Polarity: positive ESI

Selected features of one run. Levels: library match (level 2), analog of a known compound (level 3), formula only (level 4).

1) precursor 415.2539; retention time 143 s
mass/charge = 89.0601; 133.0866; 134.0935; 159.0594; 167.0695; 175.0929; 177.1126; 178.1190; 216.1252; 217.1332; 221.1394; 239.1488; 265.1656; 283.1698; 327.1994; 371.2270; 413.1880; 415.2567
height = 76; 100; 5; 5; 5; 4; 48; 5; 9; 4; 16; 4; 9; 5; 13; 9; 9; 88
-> Tentative: Nonaethylene glycol (C18H38O10, [M+H]+), OCCOCCOCCOCCOCCOCCOCCOCCOCCO, or a close isomer.
Fragment ions: m/z 89.0601 C4H9O2+; m/z 133.0866 C6H13O3+; m/z 177.1126 C8H17O4+; m/z 221.1394 C10H21O5+; m/z 239.1488 C10H23O6+; m/z 265.1656 C12H25O6+; m/z 371.2270 C16H35O9+ (loss of C2H4O); m/z 415.2567 precursor

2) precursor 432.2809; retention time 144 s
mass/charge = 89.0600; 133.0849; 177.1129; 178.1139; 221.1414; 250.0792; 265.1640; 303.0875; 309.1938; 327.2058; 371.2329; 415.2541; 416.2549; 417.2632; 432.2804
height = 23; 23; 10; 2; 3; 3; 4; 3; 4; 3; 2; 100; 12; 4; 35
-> Composition C18H42NO10+; not identified further. This ion alone may not settle the call.
Fragment ions: m/z 89.0600 C4H9O2+; m/z 177.1129 C8H17O4+; m/z 415.2541 C18H39O10+ (loss of NH3); m/z 432.2804 precursor

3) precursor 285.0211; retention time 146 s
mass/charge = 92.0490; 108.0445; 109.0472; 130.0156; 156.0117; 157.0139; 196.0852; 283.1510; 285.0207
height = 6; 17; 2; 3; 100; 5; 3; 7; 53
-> C10H9ClN4O2S, seen as [M+H]+; assigned to Sulfachloropyridazine, Nc1ccc(S(=O)(=O)Nc2ccc(Cl)nn2)cc1. Likely class: Benzene and substituted derivatives.
Fragment ions: m/z 92.0490 C6H6N+; m/z 108.0445 C6H6NO+; m/z 156.0117 C6H6NO2S+; m/z 285.0207 precursor
Chance of each structure for C10H9ClN4O2S [M+H]+: Sulfachloropyridazine, Nc1ccc(S(=O)(=O)Nc2ccc(Cl)nn2)cc1 (0.90); Sulfaclozine, Nc1ccc(S(=O)(=O)Nc2cncc(Cl)n2)cc1 (0.04); something else (0.06)

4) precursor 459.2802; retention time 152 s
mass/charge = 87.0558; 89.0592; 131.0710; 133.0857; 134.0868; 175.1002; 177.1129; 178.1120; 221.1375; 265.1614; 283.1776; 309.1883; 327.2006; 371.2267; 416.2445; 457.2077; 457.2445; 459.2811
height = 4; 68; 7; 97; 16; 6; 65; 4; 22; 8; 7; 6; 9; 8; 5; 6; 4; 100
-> Level 3: C20H42O11 | [M+H]+ | decaethylene glycol or isomer | OCCOCCOCCOCCOCCOCCOCCOCCOCCOCCO.
Fragment ions: m/z 89.0592 C4H9O2+; m/z 131.0710 C6H11O3+; m/z 133.0857 C6H13O3+; m/z 177.1129 C8H17O4+; m/z 221.1375 C10H21O5+; m/z 327.2006 C14H31O8+; m/z 371.2267 C16H35O9+ (loss of C4H8O2); m/z 459.2811 precursor

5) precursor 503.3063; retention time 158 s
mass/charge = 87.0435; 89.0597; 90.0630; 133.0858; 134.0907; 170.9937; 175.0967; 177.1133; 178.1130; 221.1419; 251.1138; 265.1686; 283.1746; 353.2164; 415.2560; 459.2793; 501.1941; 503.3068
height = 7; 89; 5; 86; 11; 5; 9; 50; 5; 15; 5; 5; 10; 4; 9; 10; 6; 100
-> C22H46O12, seen as [M+H]+; assigned to undecaethylene glycol, OCCOCCOCCOCCOCCOCCOCCOCCOCCOCCOCCO. Likely class: Organooxygen compounds.
Fragment ions: m/z 87.0435 C4H7O2+; m/z 89.0597 C4H9O2+; m/z 133.0858 C6H13O3+; m/z 175.0967 C8H15O4+; m/z 251.1138 C10H19O7+; m/z 283.1746 C12H27O7+; m/z 353.2164 C16H33O8+; m/z 459.2793 C20H43O11+ (loss of C2H4O); m/z 503.3068 precursor
Chance of each structure for C22H46O12 [M+H]+: undecaethylene glycol, OCCOCCOCCOCCOCCOCCOCCOCCOCCOCCOCCO (0.93); something else (0.07)

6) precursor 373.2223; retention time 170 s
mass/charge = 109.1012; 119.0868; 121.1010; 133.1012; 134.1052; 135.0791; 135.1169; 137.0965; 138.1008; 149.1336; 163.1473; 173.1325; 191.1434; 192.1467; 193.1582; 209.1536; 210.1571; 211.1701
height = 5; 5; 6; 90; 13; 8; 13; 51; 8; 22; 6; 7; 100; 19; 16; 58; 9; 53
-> Ion C19H33O7+, likely [M+H]+ of C19H32O7; structure open.
Fragment ions: m/z 109.1012 C8H13+; m/z 121.1010 C9H13+; m/z 133.1012 C10H13+; m/z 135.1169 C10H15+; m/z 137.0965 C9H13O+; m/z 163.1473 C12H19+; m/z 173.1325 C13H17+; m/z 191.1434 C13H19O+; m/z 193.1582 C13H21O+; m/z 209.1536 C13H21O2+; m/z 211.1701 C13H23O2+

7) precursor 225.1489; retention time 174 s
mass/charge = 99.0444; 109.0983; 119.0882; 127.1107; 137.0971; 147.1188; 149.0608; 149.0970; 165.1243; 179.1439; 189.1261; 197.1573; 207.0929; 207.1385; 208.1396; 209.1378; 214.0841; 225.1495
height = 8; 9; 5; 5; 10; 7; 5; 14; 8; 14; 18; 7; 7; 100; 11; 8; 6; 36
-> Composition C13H21O3+; not identified further.
Fragment ions: m/z 99.0444 C5H7O2+; m/z 137.0971 C9H13O+ (loss of C4H8O2); m/z 149.0970 C10H13O+ (loss of C3H8O2); m/z 179.1439 C12H19O+ (loss of CH2O2); m/z 207.1385 C13H19O2+ (loss of H2O); m/z 225.1495 precursor

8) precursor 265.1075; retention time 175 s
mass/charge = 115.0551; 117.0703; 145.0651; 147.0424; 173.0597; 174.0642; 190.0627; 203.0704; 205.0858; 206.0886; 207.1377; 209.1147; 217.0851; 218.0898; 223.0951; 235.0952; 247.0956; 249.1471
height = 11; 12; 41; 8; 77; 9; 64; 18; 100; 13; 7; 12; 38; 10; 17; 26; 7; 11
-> Composition C14H17O5+; not identified further.
Fragment ions: m/z 115.0551 C9H7+; m/z 117.0703 C9H9+; m/z 145.0651 C10H9O+; m/z 173.0597 C11H9O2+ (loss of C3H8O3); m/z 190.0627 C11H10O3+•; m/z 203.0704 C12H11O3+ (loss of C2H6O2); m/z 205.0858 C12H13O3+ (loss of C2H4O2); m/z 217.0851 C13H13O3+ (loss of CH4O2); m/z 247.0956 C14H15O4+ (loss of H2O)

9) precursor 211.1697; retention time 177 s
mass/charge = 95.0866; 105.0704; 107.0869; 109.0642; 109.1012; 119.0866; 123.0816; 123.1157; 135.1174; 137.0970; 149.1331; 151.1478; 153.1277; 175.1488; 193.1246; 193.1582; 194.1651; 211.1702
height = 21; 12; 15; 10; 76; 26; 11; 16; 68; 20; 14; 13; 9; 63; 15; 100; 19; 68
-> Composition C13H23O2+; not identified further. Possibly formed in the source.
Fragment ions: m/z 105.0704 C8H9+; m/z 109.0642 C7H9O+; m/z 109.1012 C8H13+; m/z 135.1174 C10H15+ (loss of C3H8O2); m/z 137.0970 C9H13O+ (loss of C4H10O); m/z 149.1331 C11H17+ (loss of C2H6O2); m/z 151.1478 C11H19+ (loss of C2H4O2); m/z 153.1277 C10H17O+ (loss of C3H6O); m/z 175.1488 C13H19+ (loss of 2 H2O); m/z 193.1582 C13H21O+ (loss of H2O); m/z 211.1702 precursor

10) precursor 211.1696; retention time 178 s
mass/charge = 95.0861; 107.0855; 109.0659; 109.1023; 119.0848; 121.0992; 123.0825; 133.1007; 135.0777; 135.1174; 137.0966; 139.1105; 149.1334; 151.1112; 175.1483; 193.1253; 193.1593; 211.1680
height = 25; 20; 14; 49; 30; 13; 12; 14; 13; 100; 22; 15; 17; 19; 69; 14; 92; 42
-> Composition C13H23O2+; not identified further. Possibly formed in the source.
Fragment ions: m/z 95.0861 C7H11+; m/z 107.0855 C8H11+; m/z 133.1007 C10H13+ (loss of C3H10O2); m/z 135.1174 C10H15+ (loss of C3H8O2); m/z 137.0966 C9H13O+ (loss of C4H10O); m/z 149.1334 C11H17+ (loss of C2H6O2); m/z 151.1112 C10H15O+ (loss of C3H8O); m/z 175.1483 C13H19+ (loss of 2 H2O); m/z 193.1593 C13H21O+ (loss of H2O); m/z 211.1680 precursor

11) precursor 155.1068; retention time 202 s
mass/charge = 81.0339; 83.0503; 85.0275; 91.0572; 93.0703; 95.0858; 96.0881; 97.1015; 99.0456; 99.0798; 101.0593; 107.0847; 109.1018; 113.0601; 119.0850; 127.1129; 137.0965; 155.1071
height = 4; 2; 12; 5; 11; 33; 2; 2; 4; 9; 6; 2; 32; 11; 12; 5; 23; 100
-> Composition C9H15O2+; not identified further.
Fragment ions: m/z 81.0339 C5H5O+ (loss of C4H10O); m/z 85.0275 C4H5O2+ (loss of C5H10); m/z 93.0703 C7H9+ (loss of C2H6O2); m/z 95.0858 C7H11+ (loss of C2H4O2); m/z 97.1015 C7H13+ (loss of C2H2O2); m/z 99.0798 C6H11O+ (loss of C3H4O); m/z 101.0593 C5H9O2+ (loss of C4H6); m/z 107.0847 C8H11+ (loss of CH4O2); m/z 109.1018 C8H13+ (loss of CH2O2); m/z 113.0601 C6H9O2+ (loss of C3H6); m/z 119.0850 C9H11+ (loss of 2 H2O); m/z 137.0965 C9H13O+ (loss of H2O); m/z 155.1071 precursor

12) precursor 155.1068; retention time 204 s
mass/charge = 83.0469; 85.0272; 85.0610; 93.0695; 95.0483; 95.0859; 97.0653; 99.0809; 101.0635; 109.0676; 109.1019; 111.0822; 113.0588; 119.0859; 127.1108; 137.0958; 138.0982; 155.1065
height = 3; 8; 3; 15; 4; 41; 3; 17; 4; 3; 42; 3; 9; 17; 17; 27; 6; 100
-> Ion C9H15O2+, likely [M+H]+ of C9H14O2; structure open.
Fragment ions: m/z 93.0695 C7H9+ (loss of C2H6O2); m/z 95.0483 C6H7O+ (loss of C3H8O); m/z 95.0859 C7H11+ (loss of C2H4O2); m/z 97.0653 C6H9O+ (loss of C3H6O); m/z 99.0809 C6H11O+ (loss of C3H4O); m/z 109.1019 C8H13+ (loss of CH2O2); m/z 113.0588 C6H9O2+ (loss of C3H6); m/z 119.0859 C9H11+ (loss of 2 H2O); m/z 137.0958 C9H13O+ (loss of H2O); m/z 155.1065 precursor
Chance of each structure for C9H14O2 [M+H]+: 5-pent-1-enyloxolan-2-one, CCCC=CC1CCC(=O)O1 (0.14); 5-(3-methylbut-1-enyl)oxolan-2-one, CC(C)C=CC1CCC(=O)O1 (0.04); something else (0.82)

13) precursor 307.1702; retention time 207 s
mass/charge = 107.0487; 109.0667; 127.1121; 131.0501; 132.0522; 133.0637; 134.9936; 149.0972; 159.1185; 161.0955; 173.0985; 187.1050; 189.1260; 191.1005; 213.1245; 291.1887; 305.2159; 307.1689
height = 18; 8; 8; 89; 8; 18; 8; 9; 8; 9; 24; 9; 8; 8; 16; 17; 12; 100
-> Composition C21H23O2+; not identified further. Possibly formed in the source.
Fragment ions: m/z 107.0487 C7H7O+; m/z 127.1121 C8H15O+; m/z 131.0501 C9H7O+; m/z 161.0955 C11H13O+; m/z 307.1689 precursor

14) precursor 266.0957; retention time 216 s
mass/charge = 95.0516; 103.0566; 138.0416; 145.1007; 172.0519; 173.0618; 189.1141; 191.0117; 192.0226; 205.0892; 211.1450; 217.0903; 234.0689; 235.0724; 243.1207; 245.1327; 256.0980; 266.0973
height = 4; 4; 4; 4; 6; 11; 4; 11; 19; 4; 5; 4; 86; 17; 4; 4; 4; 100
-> Composition C12H16N3O2S+; not identified further.
Fragment ions: m/z 145.1007 C11H13+; m/z 192.0226 C8H6N3OS+ (loss of C4H10O); m/z 234.0689 C11H12N3OS+ (loss of CH4O); m/z 266.0973 precursor

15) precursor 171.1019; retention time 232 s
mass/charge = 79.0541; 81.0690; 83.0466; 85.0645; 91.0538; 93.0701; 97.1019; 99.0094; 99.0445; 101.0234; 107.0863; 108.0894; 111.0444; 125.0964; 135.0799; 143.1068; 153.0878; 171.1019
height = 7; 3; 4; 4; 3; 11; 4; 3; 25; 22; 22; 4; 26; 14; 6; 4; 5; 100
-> Composition C9H15O3+; not identified further.
Fragment ions: m/z 79.0541 C6H7+ (loss of C3H8O3); m/z 81.0690 C6H9+ (loss of C3H6O3); m/z 85.0645 C5H9O+ (loss of C4H6O2); m/z 91.0538 C7H7+ (loss of C2H8O3); m/z 93.0701 C7H9+ (loss of C2H6O3); m/z 97.1019 C7H13+ (loss of C2H2O3); m/z 99.0445 C5H7O2+ (loss of C4H8O); m/z 101.0234 C4H5O3+ (loss of C5H10); m/z 107.0863 C8H11+ (loss of CH2O2 + H2O); m/z 111.0444 C6H7O2+ (loss of C3H8O); m/z 125.0964 C8H13O+ (loss of CH2O2); m/z 135.0799 C9H11O+ (loss of 2 H2O); m/z 143.1068 C8H15O2+ (loss of CO); m/z 171.1019 precursor

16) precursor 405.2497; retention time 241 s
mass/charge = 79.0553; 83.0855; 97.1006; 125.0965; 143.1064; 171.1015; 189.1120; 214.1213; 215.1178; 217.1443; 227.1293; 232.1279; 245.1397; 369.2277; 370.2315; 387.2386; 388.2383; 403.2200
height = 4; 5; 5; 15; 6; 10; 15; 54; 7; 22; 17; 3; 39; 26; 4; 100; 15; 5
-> Composition C20H37O8+; not identified further. Likely class: Fatty Acyls.
Fragment ions: m/z 83.0855 C6H11+; m/z 97.1006 C7H13+; m/z 125.0965 C8H13O+; m/z 143.1064 C8H15O2+; m/z 171.1015 C9H15O3+; m/z 189.1120 C9H17O4+; m/z 217.1443 C11H21O4+; m/z 369.2277 C20H33O6+ (loss of 2 H2O); m/z 387.2386 C20H35O7+ (loss of H2O)

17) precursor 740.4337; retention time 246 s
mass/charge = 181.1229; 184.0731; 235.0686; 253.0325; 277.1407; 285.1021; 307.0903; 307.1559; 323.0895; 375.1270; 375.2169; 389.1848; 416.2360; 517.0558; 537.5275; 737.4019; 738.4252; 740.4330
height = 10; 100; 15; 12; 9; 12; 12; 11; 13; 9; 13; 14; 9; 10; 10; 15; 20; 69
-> No confident match or formula.

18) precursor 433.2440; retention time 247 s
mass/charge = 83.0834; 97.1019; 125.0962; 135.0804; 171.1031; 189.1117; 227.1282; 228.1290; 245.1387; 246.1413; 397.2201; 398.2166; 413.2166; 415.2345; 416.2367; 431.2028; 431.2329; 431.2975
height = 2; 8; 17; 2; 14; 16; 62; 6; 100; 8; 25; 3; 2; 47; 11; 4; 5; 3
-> Best ion formula, uncertain: C21H37O9+.
Fragment ions: m/z 97.1019 C7H13+; m/z 125.0962 C8H13O+; m/z 189.1117 C9H17O4+; m/z 227.1282 C12H19O4+; m/z 245.1387 C12H21O5+; m/z 415.2345 C21H35O8+ (loss of H2O)

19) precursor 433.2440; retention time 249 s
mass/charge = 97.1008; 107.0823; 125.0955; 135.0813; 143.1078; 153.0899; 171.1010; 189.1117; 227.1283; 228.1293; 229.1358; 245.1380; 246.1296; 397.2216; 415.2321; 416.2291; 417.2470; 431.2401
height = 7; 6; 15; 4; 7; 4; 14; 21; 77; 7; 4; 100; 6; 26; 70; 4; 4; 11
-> Best ion formula, uncertain: C21H37O9+.
Fragment ions: m/z 97.1008 C7H13+; m/z 125.0955 C8H13O+; m/z 135.0813 C9H11O+; m/z 171.1010 C9H15O3+; m/z 189.1117 C9H17O4+; m/z 227.1283 C12H19O4+; m/z 245.1380 C12H21O5+; m/z 397.2216 C21H33O7+ (loss of 2 H2O); m/z 415.2321 C21H35O8+ (loss of H2O)

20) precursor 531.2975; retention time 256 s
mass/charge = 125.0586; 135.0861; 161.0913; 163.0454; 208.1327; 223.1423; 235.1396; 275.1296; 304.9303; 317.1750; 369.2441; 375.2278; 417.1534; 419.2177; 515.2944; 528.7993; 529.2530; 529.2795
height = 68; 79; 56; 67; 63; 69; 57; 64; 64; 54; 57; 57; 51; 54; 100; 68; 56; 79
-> Not annotated.

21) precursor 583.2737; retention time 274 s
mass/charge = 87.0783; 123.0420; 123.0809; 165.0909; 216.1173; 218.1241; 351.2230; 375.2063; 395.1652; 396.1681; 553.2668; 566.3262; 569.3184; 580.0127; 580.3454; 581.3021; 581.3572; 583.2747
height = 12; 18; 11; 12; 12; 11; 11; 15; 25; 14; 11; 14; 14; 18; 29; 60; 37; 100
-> Unknown.

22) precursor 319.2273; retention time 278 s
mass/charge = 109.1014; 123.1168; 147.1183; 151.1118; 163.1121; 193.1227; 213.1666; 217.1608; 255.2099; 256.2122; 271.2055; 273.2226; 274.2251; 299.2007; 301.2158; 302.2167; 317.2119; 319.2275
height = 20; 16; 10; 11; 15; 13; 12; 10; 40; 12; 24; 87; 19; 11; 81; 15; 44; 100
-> Composition C20H31O3+; not identified further.
Fragment ions: m/z 109.1014 C8H13+; m/z 123.1168 C9H15+; m/z 151.1118 C10H15O+; m/z 163.1121 C11H15O+; m/z 193.1227 C12H17O2+; m/z 255.2099 C19H27+ (loss of CH2O2 + H2O); m/z 271.2055 C19H27O+ (loss of CH4O2); m/z 273.2226 C19H29O+ (loss of CH2O2); m/z 301.2158 C20H29O2+ (loss of H2O); m/z 319.2275 precursor

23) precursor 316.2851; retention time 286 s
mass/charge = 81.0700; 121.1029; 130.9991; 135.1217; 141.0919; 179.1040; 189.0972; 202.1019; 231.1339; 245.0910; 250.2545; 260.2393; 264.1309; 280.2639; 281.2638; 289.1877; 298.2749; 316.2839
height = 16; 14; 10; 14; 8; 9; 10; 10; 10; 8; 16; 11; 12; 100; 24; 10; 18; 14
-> Composition C18H38NO3+; not identified further.
Fragment ions: m/z 81.0700 C6H9+; m/z 141.0919 C8H13O2+; m/z 280.2639 C18H34NO+ (loss of 2 H2O); m/z 298.2749 C18H36NO2+ (loss of H2O); m/z 316.2839 precursor

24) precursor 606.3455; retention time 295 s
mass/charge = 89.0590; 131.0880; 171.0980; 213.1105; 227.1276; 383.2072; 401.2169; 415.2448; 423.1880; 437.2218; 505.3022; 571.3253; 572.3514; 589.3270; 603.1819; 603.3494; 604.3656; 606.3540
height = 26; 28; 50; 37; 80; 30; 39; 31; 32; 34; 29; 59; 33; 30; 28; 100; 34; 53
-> No annotation.

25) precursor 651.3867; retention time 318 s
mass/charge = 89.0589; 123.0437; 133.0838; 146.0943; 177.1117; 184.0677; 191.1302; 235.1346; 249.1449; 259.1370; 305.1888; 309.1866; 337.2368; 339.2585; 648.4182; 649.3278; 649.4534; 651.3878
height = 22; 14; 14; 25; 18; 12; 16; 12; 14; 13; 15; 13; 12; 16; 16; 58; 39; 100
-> No annotation.

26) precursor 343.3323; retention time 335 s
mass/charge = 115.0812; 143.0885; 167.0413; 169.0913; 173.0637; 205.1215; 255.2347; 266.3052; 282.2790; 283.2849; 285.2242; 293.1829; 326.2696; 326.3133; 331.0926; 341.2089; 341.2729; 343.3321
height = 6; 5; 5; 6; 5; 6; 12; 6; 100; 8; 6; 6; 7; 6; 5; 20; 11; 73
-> Composition C20H43N2O2+; not identified further.
Fragment ions: m/z 282.2790 C18H36NO+ (loss of C2H7NO); m/z 343.3321 precursor

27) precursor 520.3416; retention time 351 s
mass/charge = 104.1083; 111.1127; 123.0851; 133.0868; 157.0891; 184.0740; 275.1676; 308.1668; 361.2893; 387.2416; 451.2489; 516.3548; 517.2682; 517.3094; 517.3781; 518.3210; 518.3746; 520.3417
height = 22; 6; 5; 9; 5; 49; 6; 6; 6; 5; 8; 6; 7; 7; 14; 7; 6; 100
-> Lipid: LPC 18:2 (C26H50NO7P, [M+H]+). Double-bond position and branching are not determined.
Fragment ions: m/z 157.0891 C11H11N+•; m/z 184.0740 C5H15NO4P+; m/z 275.1676 C20H21N+•; m/z 520.3417 precursor

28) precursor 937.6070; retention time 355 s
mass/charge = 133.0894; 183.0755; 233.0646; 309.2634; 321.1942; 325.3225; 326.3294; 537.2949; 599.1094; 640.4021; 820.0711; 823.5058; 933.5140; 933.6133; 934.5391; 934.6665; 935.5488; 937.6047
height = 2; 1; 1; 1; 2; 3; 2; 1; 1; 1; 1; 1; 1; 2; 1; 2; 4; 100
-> Not annotated.

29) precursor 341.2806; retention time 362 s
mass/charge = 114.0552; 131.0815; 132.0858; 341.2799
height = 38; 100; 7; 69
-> Ion C19H37N2O3+, likely [M+H]+ of C19H36N2O3; structure open.
Fragment ions: m/z 114.0552 C5H8NO2+; m/z 131.0815 C5H11N2O2+; m/z 341.2799 precursor
Chance of each structure for C19H36N2O3 [M+H]+: CCCCCCCCCCCCCC(=O)NCCN1CCOC1=O (in silico) (0.16); something else (0.84)
